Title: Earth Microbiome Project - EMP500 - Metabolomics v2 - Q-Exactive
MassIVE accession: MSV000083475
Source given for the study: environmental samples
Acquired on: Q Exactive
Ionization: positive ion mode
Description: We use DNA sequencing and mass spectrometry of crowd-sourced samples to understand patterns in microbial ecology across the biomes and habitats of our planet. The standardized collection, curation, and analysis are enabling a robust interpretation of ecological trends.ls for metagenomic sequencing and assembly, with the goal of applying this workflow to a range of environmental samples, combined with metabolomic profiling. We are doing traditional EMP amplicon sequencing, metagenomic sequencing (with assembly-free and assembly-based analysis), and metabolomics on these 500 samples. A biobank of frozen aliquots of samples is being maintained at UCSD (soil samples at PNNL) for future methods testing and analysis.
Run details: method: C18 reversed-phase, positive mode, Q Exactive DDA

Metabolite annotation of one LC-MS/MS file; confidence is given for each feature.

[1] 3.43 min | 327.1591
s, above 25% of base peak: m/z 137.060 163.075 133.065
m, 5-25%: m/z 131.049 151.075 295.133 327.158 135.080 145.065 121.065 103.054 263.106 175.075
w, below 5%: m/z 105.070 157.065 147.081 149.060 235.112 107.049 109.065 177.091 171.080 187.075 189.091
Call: Composition C20H23O4+; not identified further.
Peak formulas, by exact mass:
- 327.158: C20H23O4+ precursor
- 295.133: C19H19O3+ (loss of CH4O)
- 263.106: C18H15O2+ (loss of C2H8O2)
- 175.075: C11H11O2+ (loss of C9H12O2)
- 163.075: C10H11O2+ (loss of C10H12O2)
- 151.075: C9H11O2+ (loss of C11H12O2)
- 145.065: C10H9O+ (loss of C10H14O3)
- 137.060: C8H9O2+ (loss of C12H14O2)
- 135.080: C9H11O+ (loss of C11H12O3)
- 133.065: C9H9O+ (loss of C11H14O3)
- 131.049: C9H7O+ (loss of C11H16O3)
- 121.065: C8H9O+
- 105.070: C8H9+
- 103.054: C8H7+
Possible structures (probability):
- Secoisolariciresinol, COc1cc(CC(CO)C(CO)Cc2ccc(O)c(OC)c2)ccc1O as [M+H-2H2O]+, p=0.30
- COc1ccc2c(c1)CC(C1COc3ccc(OC)cc3C1)CO2 as [M+H]+, p=0.03
- not listed, p=0.67

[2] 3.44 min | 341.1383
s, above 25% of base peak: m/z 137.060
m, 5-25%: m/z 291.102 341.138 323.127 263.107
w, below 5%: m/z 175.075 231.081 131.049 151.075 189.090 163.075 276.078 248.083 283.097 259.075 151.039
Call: Composition C20H21O5+; not identified further.
Peak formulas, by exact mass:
- 341.138: C20H21O5+ precursor
- 323.127: C20H19O4+ (loss of H2O)
- 291.102: C19H15O3+ (loss of CH6O2)
- 263.107: C18H15O2+ (loss of C2H6O3)
- 231.081: C17H11O+ (loss of C3H10O4)
- 175.075: C11H11O2+ (loss of C9H10O3)
- 137.060: C8H9O2+

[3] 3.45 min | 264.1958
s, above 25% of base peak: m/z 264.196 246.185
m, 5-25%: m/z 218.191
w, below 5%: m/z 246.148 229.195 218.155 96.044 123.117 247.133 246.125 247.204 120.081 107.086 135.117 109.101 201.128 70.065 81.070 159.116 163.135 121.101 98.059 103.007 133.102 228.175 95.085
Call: C16H26NO2+; most likely C16H25NO2 as [M+H]+. No structure assigned.
Peak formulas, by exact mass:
- 264.196: C16H26NO2+ precursor
- 246.185: C16H24NO+ (loss of H2O)
- 218.191: C15H24N+ (loss of CH2O2)
- 218.155: C14H20NO+ (loss of C2H6O)
- 96.044: C5H6NO+ (loss of C11H20O)
Possible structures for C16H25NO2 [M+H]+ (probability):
- 11-pyridin-4-ylundecanoic acid, O=C(O)CCCCCCCCCCc1ccncc1, p=0.10
- 11-pyridin-2-ylundecanoic acid, O=C(O)CCCCCCCCCCc1ccccn1, p=0.09
- not listed, p=0.81

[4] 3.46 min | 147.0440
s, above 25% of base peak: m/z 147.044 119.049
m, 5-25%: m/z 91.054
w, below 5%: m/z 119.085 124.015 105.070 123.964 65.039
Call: Composition C9H7O2+; not identified further.
Peak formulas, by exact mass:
- 147.044: C9H7O2+ precursor
- 119.049: C8H7O+ (loss of CO)
- 91.054: C7H7+ (loss of C2O2)

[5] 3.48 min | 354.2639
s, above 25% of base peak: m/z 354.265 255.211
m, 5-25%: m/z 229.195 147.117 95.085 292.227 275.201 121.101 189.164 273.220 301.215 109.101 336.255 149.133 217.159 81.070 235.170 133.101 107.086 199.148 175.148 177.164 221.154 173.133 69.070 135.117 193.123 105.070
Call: Composition C20H36NO4+; not identified further.
Peak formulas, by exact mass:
- 354.265: C20H36NO4+ precursor
- 292.227: C18H30NO2+ (loss of C2H6O2)
- 275.201: C18H27O2+ (loss of C2H9NO2)
- 273.220: C19H29O+ (loss of CH7NO3)
- 255.211: C19H27+ (loss of CH9NO4)
- 235.170: C15H23O2+ (loss of C5H13NO2)
- 229.195: C17H25+ (loss of C3H11NO4)
- 221.154: C14H21O2+ (loss of C6H15NO2)
- 193.123: C12H17O2+ (loss of C8H19NO2)
- 189.164: C14H21+ (loss of C6H15NO4)
- 177.164: C13H21+ (loss of C7H15NO4)
- 175.148: C13H19+ (loss of C7H17NO4)
- 149.133: C11H17+
- 109.101: C8H13+
- 107.086: C8H11+
- 105.070: C8H9+
- 95.085: C7H11+
- 81.070: C6H9+
- 69.070: C5H9+

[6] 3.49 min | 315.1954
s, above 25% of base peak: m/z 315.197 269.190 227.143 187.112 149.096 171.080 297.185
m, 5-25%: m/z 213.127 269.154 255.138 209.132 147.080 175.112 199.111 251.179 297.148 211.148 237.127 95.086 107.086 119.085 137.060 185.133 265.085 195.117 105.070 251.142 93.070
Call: C20H27O3+; most likely C20H26O3 as [M+H]+. No structure assigned. Likely class: Prenol lipids.
Peak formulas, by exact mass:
- 315.197: C20H27O3+ precursor
- 297.185: C20H25O2+ (loss of H2O)
- 269.190: C19H25O+ (loss of CH2O2)
- 269.154: C18H21O2+ (loss of C2H6O)
- 255.138: C17H19O2+ (loss of C3H8O)
- 251.179: C19H23+ (loss of CH2O2 + H2O)
- 251.142: C18H19O+ (loss of C2H8O2)
- 237.127: C17H17O+ (loss of C3H10O2)
- 227.143: C16H19O+ (loss of C4H8O2)
- 213.127: C15H17O+ (loss of C5H10O2)
- 211.148: C16H19+ (loss of C4H8O3)
- 209.132: C16H17+ (loss of C4H10O3)
- 199.111: C14H15O+ (loss of C6H12O2)
- 195.117: C15H15+ (loss of C5H12O3)
- 187.112: C13H15O+ (loss of C7H12O2)
- 185.133: C14H17+ (loss of C6H10O3)
- 175.112: C12H15O+ (loss of C8H12O2)
- 171.080: C12H11O+ (loss of C8H16O2)
- 149.096: C10H13O+ (loss of C10H14O2)
- 147.080: C10H11O+ (loss of C10H16O2)
- 137.060: C8H9O2+ (loss of C12H18O)
- 119.085: C9H11+ (loss of C11H16O3)
- 107.086: C8H11+
- 105.070: C8H9+
- 95.086: C7H11+
- 93.070: C7H9+

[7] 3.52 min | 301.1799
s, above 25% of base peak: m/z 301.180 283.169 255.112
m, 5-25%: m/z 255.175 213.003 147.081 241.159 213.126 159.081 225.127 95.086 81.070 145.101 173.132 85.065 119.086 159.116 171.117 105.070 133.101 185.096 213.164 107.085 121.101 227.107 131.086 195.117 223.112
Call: Composition C19H25O3+; not identified further.
Peak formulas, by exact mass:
- 301.180: C19H25O3+ precursor
- 283.169: C19H23O2+ (loss of H2O)
- 255.175: C18H23O+ (loss of CH2O2)
- 241.159: C17H21O+ (loss of C2H4O2)
- 227.107: C15H15O2+ (loss of C4H10O)
- 225.127: C16H17O+ (loss of C3H8O2)
- 223.112: C16H15O+ (loss of C3H10O2)
- 213.164: C16H21+ (loss of C3H4O3)
- 195.117: C15H15+ (loss of C4H10O3)
- 185.096: C13H13O+ (loss of C6H12O2)
- 159.081: C11H11O+ (loss of C8H14O2)
- 147.081: C10H11O+ (loss of C9H14O2)
- 119.086: C9H11+ (loss of C10H14O3)
- 107.085: C8H11+ (loss of C11H14O3)
- 105.070: C8H9+ (loss of C11H16O3)
- 95.086: C7H11+
- 85.065: C5H9O+
- 81.070: C6H9+

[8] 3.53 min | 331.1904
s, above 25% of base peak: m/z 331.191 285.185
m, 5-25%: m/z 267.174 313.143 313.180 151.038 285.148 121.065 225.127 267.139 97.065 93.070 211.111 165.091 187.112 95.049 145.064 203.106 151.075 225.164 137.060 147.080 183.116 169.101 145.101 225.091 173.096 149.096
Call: Composition C20H27O4+; not identified further.
Peak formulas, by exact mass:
- 331.191: C20H27O4+ precursor
- 313.180: C20H25O3+ (loss of H2O)
- 285.185: C19H25O2+ (loss of CH2O2)
- 285.148: C18H21O3+ (loss of C2H6O)
- 267.174: C19H23O+ (loss of CH2O2 + H2O)
- 267.139: C18H19O2+ (loss of C2H8O2)
- 225.164: C17H21+ (loss of C3H6O4)
- 225.127: C16H17O+ (loss of C4H10O3)
- 211.111: C15H15O+ (loss of C5H12O3)
- 203.106: C13H15O2+ (loss of C7H12O2)
- 187.112: C13H15O+ (loss of C7H12O3)
- 183.116: C14H15+ (loss of C6H12O4)
- 173.096: C12H13O+ (loss of C8H14O3)
- 169.101: C13H13+ (loss of C7H14O4)
- 165.091: C10H13O2+ (loss of C10H14O2)
- 151.075: C9H11O2+ (loss of C11H16O2)
- 151.038: C8H7O3+ (loss of C12H20O)
- 149.096: C10H13O+ (loss of C10H14O3)
- 147.080: C10H11O+ (loss of C10H16O3)
- 145.064: C10H9O+ (loss of C10H18O3)
- 137.060: C8H9O2+ (loss of C12H18O2)
- 121.065: C8H9O+
- 97.065: C6H9O+
- 95.049: C6H7O+
- 93.070: C7H9+

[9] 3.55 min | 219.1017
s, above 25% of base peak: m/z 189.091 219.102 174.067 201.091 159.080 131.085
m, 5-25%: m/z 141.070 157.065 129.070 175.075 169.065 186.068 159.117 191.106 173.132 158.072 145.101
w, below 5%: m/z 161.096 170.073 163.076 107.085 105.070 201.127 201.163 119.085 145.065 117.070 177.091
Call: Composition C13H15O3+; not identified further.
Peak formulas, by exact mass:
- 219.102: C13H15O3+ precursor
- 201.091: C13H13O2+ (loss of H2O)
- 191.106: C12H15O2+ (loss of CO)
- 189.091: C12H13O2+ (loss of CH2O)
- 186.068: C12H10O2+•
- 175.075: C11H11O2+ (loss of C2H4O)
- 174.067: C11H10O2+•
- 169.065: C12H9O+ (loss of CH6O2)
- 161.096: C11H13O+ (loss of C2H2O2)
- 159.080: C11H11O+ (loss of C2H4O2)
- 157.065: C11H9O+ (loss of C2H6O2)
- 141.070: C11H9+ (loss of C2H6O3)
- 129.070: C10H9+ (loss of C3H6O3)

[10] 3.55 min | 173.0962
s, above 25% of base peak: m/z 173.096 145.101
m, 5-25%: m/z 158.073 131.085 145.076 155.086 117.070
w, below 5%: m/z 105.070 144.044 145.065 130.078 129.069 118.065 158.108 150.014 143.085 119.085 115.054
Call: Composition C12H13O+; not identified further.
Peak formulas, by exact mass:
- 173.096: C12H13O+ precursor
- 158.073: C11H10O+•
- 155.086: C12H11+ (loss of H2O)
- 145.065: C10H9O+ (loss of C2H4)
- 117.070: C9H9+ (loss of C3H4O)
- 105.070: C8H9+ (loss of C4H4O)

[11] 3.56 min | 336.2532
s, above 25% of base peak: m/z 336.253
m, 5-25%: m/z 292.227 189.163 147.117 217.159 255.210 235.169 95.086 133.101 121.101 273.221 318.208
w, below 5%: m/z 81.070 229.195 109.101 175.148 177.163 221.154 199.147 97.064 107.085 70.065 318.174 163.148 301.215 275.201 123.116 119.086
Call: Composition C20H34NO3+; not identified further.
Peak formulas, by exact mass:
- 336.253: C20H34NO3+ precursor
- 292.227: C18H30NO2+ (loss of C2H4O)
- 275.201: C18H27O2+ (loss of C2H7NO)
- 273.221: C19H29O+ (loss of CH5NO2)
- 255.210: C19H27+ (loss of CH7NO3)
- 235.169: C15H23O2+ (loss of C5H11NO)
- 229.195: C17H25+ (loss of C3H9NO3)
- 221.154: C14H21O2+ (loss of C6H13NO)
- 217.159: C15H21O+ (loss of C5H13NO2)
- 189.163: C14H21+ (loss of C6H13NO3)
- 177.163: C13H21+ (loss of C7H13NO3)
- 175.148: C13H19+ (loss of C7H15NO3)
- 163.148: C12H19+ (loss of C8H15NO3)
- 123.116: C9H15+
- 119.086: C9H11+
- 109.101: C8H13+
- 107.085: C8H11+
- 97.064: C6H9O+
- 95.086: C7H11+
- 81.070: C6H9+
- 70.065: C4H8N+

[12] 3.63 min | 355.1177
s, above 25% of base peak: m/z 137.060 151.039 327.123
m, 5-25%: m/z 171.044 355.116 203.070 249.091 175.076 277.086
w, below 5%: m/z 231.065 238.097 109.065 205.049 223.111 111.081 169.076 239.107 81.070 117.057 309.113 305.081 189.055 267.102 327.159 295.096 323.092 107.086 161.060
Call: Composition C20H19O6+; not identified further.
Peak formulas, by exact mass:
- 355.116: C20H19O6+ precursor
- 327.123: C19H19O5+ (loss of CO)
- 277.086: C18H13O3+ (loss of C2H6O3)
- 249.091: C17H13O2+ (loss of C3H6O4)
- 231.065: C13H11O4+ (loss of C7H8O2)
- 203.070: C12H11O3+ (loss of C8H8O3)
- 175.076: C11H11O2+ (loss of C9H8O4)
- 171.044: C11H7O2+ (loss of C9H12O4)
- 151.039: C8H7O3+
- 137.060: C8H9O2+
- 109.065: C7H9O+

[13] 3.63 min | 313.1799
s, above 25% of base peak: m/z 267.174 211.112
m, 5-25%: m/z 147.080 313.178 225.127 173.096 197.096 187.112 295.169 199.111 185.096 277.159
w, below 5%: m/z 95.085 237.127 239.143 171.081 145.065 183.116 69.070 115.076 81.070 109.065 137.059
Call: Composition C20H25O3+; not identified further.
Peak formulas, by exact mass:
- 313.178: C20H25O3+ precursor
- 295.169: C20H23O2+ (loss of H2O)
- 277.159: C20H21O+ (loss of 2 H2O)
- 267.174: C19H23O+ (loss of CH2O2)
- 225.127: C16H17O+ (loss of C4H8O2)
- 211.112: C15H15O+ (loss of C5H10O2)
- 199.111: C14H15O+ (loss of C6H10O2)
- 197.096: C14H13O+ (loss of C6H12O2)
- 187.112: C13H15O+ (loss of C7H10O2)
- 185.096: C13H13O+ (loss of C7H12O2)
- 173.096: C12H13O+ (loss of C8H12O2)
- 147.080: C10H11O+ (loss of C10H14O2)

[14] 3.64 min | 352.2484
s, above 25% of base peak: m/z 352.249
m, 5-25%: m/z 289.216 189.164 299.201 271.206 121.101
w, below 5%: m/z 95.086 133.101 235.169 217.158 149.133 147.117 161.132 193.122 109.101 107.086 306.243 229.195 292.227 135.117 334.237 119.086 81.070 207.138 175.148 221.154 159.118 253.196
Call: Composition C20H34NO4+; not identified further.
Peak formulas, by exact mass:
- 352.249: C20H34NO4+ precursor
- 334.237: C20H32NO3+ (loss of H2O)
- 306.243: C19H32NO2+ (loss of CH2O2)
- 299.201: C20H27O2+ (loss of 2 H2O + NH3)
- 292.227: C18H30NO2+ (loss of C2H4O2)
- 289.216: C19H29O2+ (loss of CH5NO2)
- 271.206: C19H27O+ (loss of CH7NO3)
- 235.169: C15H23O2+ (loss of C5H11NO2)
- 229.195: C17H25+ (loss of C3H9NO4)
- 221.154: C14H21O2+ (loss of C6H13NO2)
- 217.158: C15H21O+ (loss of C5H13NO3)
- 207.138: C13H19O2+ (loss of C7H15NO2)
- 193.122: C12H17O2+ (loss of C8H17NO2)
- 189.164: C14H21+ (loss of C6H13NO4)
- 175.148: C13H19+ (loss of C7H15NO4)
- 161.132: C12H17+ (loss of C8H17NO4)
- 149.133: C11H17+
- 119.086: C9H11+
- 109.101: C8H13+
- 107.086: C8H11+
- 95.086: C7H11+
- 81.070: C6H9+

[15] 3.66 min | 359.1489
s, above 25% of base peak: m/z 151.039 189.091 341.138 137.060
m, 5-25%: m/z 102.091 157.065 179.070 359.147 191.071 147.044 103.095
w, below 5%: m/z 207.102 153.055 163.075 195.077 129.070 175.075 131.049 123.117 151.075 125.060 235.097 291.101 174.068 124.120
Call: Composition C20H23O6+; not identified further.
Peak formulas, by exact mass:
- 359.147: C20H23O6+ precursor
- 341.138: C20H21O5+ (loss of H2O)
- 207.102: C12H15O3+ (loss of C8H8O3)
- 191.071: C11H11O3+ (loss of C9H12O3)
- 189.091: C12H13O2+ (loss of C8H10O4)
- 179.070: C10H11O3+ (loss of C10H12O3)
- 163.075: C10H11O2+ (loss of C10H12O4)
- 157.065: C11H9O+
- 153.055: C8H9O3+
- 151.039: C8H7O3+
- 147.044: C9H7O2+
- 137.060: C8H9O2+
- 129.070: C10H9+

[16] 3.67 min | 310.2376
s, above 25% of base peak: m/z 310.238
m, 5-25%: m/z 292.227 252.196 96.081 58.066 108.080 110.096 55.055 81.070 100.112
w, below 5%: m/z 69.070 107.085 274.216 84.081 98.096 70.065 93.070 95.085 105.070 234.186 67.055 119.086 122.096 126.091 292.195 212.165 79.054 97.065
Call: Composition C18H32NO3+; not identified further.
Peak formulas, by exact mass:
- 310.238: C18H32NO3+ precursor
- 292.227: C18H30NO2+ (loss of H2O)
- 274.216: C18H28NO+ (loss of 2 H2O)
- 252.196: C15H26NO2+ (loss of C3H6O)
- 234.186: C15H24NO+ (loss of C3H8O2)
- 212.165: C12H22NO2+ (loss of C6H10O)
- 126.091: C7H12NO+ (loss of C11H20O2)
- 122.096: C8H12N+ (loss of C10H20O3)
- 119.086: C9H11+ (loss of C9H21NO3)
- 110.096: C7H12N+
- 108.080: C7H10N+
- 107.085: C8H11+
- 105.070: C8H9+
- 100.112: C6H14N+
- 98.096: C6H12N+
- 97.065: C6H9O+
- 96.081: C6H10N+
- 95.085: C7H11+
- 93.070: C7H9+
- 84.081: C5H10N+
- 81.070: C6H9+
- 79.054: C6H7+
- 70.065: C4H8N+
- 69.070: C5H9+
- 67.055: C5H7+
- 58.066: C3H8N+
- 55.055: C4H7+

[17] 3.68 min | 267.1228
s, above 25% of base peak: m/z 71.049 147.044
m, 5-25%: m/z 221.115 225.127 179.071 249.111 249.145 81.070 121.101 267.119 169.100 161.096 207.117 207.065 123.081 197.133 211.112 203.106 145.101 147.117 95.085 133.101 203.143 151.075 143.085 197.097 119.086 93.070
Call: C14H19O5+; most likely C14H18O5 as [M+H]+. No structure assigned.
Peak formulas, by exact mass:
- 207.065: C11H11O4+ (loss of C3H8O)
- 203.106: C13H15O2+ (loss of CH2O2 + H2O)
- 179.071: C10H11O3+ (loss of C4H8O2)
- 169.100: C13H13+ (loss of CH6O5)
- 161.096: C11H13O+ (loss of C3H6O4)
- 151.075: C9H11O2+ (loss of C5H8O3)
- 147.044: C9H7O2+ (loss of C5H12O3)
- 143.085: C11H11+ (loss of C3H8O5)
- 123.081: C8H11O+ (loss of C6H8O4)
- 119.086: C9H11+ (loss of C5H8O5)
- 95.085: C7H11+ (loss of C7H8O5)
- 93.070: C7H9+ (loss of C7H10O5)
- 81.070: C6H9+ (loss of C8H10O5)
- 71.049: C4H7O+ (loss of C10H12O4)

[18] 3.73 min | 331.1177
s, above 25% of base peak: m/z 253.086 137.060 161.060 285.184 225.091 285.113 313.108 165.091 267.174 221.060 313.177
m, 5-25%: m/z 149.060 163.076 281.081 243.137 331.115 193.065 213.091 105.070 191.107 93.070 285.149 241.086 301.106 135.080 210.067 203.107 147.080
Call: C18H19O6+; most likely C18H18O6 as [M+H]+. No structure assigned.
Peak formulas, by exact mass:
- 331.115: C18H19O6+ precursor
- 301.106: C17H17O5+ (loss of CH2O)
- 285.113: C17H17O4+ (loss of CH2O2)
- 281.081: C17H13O4+ (loss of CH6O2)
- 253.086: C16H13O3+ (loss of C2H6O3)
- 243.137: C16H19O2+ (loss of C2O4)
- 241.086: C15H13O3+ (loss of C3H6O3)
- 225.091: C15H13O2+ (loss of C3H6O4)
- 221.060: C15H9O2+ (loss of C3H10O4)
- 213.091: C14H13O2+ (loss of C4H6O4)
- 203.107: C13H15O2+ (loss of C5H4O4)
- 193.065: C14H9O+ (loss of C4H10O5)
- 191.107: C12H15O2+ (loss of C6H4O4)
- 165.091: C10H13O2+ (loss of C8H6O4)
- 163.076: C10H11O2+ (loss of C8H8O4)
- 161.060: C10H9O2+ (loss of C8H10O4)
- 149.060: C9H9O2+ (loss of C9H10O4)
- 147.080: C10H11O+ (loss of C8H8O5)
- 137.060: C8H9O2+ (loss of C10H10O4)
- 135.080: C9H11O+ (loss of C9H8O5)
- 105.070: C8H9+
- 93.070: C7H9+
Possible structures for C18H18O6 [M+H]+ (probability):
- Ficusal, COc1cc(C2Oc3c(OC)cc(C=O)cc3C2CO)ccc1O, p=0.34
- COc1cc(O)cc(C2Oc3c(OC)cc(C=O)cc3C2CO)c1, p=0.05
- 3,4-bis(4-hydroxy-3-methoxyphenyl)oxolan-2-one, COc1cc(C2COC(=O)C2c2ccc(O)c(OC)c2)ccc1O, p=0.05
- not listed, p=0.56

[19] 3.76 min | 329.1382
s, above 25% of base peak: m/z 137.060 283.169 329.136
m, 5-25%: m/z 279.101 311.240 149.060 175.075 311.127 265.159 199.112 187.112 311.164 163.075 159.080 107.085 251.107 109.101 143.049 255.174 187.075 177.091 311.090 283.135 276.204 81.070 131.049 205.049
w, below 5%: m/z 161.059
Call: Composition C19H21O5+; not identified further.
Peak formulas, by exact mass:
- 329.136: C19H21O5+ precursor
- 279.101: C18H15O3+ (loss of CH6O2)
- 251.107: C17H15O2+ (loss of C2H6O3)
- 205.049: C11H9O4+ (loss of C8H12O)
- 199.112: C14H15O+ (loss of C5H6O4)
- 187.112: C13H15O+ (loss of C6H6O4)
- 187.075: C12H11O2+ (loss of C7H10O3)
- 177.091: C11H13O2+ (loss of C8H8O3)
- 175.075: C11H11O2+ (loss of C8H10O3)
- 163.075: C10H11O2+ (loss of C9H10O3)
- 161.059: C10H9O2+ (loss of C9H12O3)
- 159.080: C11H11O+ (loss of C8H10O4)
- 149.060: C9H9O2+ (loss of C10H12O3)
- 143.049: C10H7O+ (loss of C9H14O4)
- 137.060: C8H9O2+ (loss of C11H12O3)
- 131.049: C9H7O+ (loss of C10H14O4)
- 109.101: C8H13+
- 107.085: C8H11+
- 81.070: C6H9+

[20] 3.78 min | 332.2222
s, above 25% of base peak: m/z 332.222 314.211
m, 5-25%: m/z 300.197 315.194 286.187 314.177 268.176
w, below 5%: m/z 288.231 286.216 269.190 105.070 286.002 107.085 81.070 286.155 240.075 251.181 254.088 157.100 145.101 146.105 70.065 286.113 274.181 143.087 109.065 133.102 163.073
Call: Composition C20H30NO3+; not identified further.
Peak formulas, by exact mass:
- 332.222: C20H30NO3+ precursor
- 314.211: C20H28NO2+ (loss of H2O)
- 300.197: C19H26NO2+ (loss of CH4O)
- 286.216: C19H28NO+ (loss of CH2O2)
- 274.181: C17H24NO2+ (loss of C3H6O)
- 269.190: C19H25O+ (loss of CH5NO2)
- 109.065: C7H9O+
- 107.085: C8H11+
- 105.070: C8H9+
- 81.070: C6H9+
- 70.065: C4H8N+

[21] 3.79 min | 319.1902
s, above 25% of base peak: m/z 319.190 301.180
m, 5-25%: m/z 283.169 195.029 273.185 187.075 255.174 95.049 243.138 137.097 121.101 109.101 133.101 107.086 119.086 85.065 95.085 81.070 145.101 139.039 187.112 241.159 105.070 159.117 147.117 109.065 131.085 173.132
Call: Composition C19H27O4+; not identified further.
Peak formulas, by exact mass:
- 319.190: C19H27O4+ precursor
- 301.180: C19H25O3+ (loss of H2O)
- 283.169: C19H23O2+ (loss of 2 H2O)
- 273.185: C18H25O2+ (loss of CH2O2)
- 255.174: C18H23O+ (loss of CH2O2 + H2O)
- 243.138: C16H19O2+ (loss of C3H8O2)
- 241.159: C17H21O+ (loss of C2H6O3)
- 187.112: C13H15O+ (loss of C6H12O3)
- 187.075: C12H11O2+ (loss of C7H16O2)
- 139.039: C7H7O3+ (loss of C12H20O)
- 137.097: C9H13O+ (loss of C10H14O3)
- 119.086: C9H11+
- 109.101: C8H13+
- 109.065: C7H9O+
- 107.086: C8H11+
- 105.070: C8H9+
- 95.085: C7H11+
- 95.049: C6H7O+
- 85.065: C5H9O+
- 81.070: C6H9+

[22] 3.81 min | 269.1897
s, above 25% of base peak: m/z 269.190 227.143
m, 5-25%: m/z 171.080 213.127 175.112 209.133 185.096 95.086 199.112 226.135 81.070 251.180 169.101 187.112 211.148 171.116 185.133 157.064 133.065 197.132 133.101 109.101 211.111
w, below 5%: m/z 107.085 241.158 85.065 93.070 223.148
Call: Composition C19H25O+; not identified further.
Peak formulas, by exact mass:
- 269.190: C19H25O+ precursor
- 251.180: C19H23+ (loss of H2O)
- 241.158: C17H21O+ (loss of C2H4)
- 227.143: C16H19O+ (loss of C3H6)
- 226.135: C16H18O+•
- 223.148: C17H19+ (loss of C2H6O)
- 213.127: C15H17O+ (loss of C4H8)
- 211.148: C16H19+ (loss of C3H6O)
- 211.111: C15H15O+ (loss of C4H10)
- 209.133: C16H17+ (loss of C3H8O)
- 199.112: C14H15O+ (loss of C5H10)
- 197.132: C15H17+ (loss of C4H8O)
- 187.112: C13H15O+ (loss of C6H10)
- 185.133: C14H17+ (loss of C5H8O)
- 185.096: C13H13O+ (loss of C6H12)
- 175.112: C12H15O+ (loss of C7H10)
- 171.080: C12H11O+ (loss of C7H14)
- 169.101: C13H13+ (loss of C6H12O)
- 157.064: C11H9O+ (loss of C8H16)
- 133.065: C9H9O+ (loss of C10H16)
- 109.101: C8H13+ (loss of C11H12O)
- 107.085: C8H11+ (loss of C11H14O)
- 95.086: C7H11+ (loss of C12H14O)
- 93.070: C7H9+ (loss of C12H16O)
- 85.065: C5H9O+ (loss of C14H16)
- 81.070: C6H9+ (loss of C13H16O)
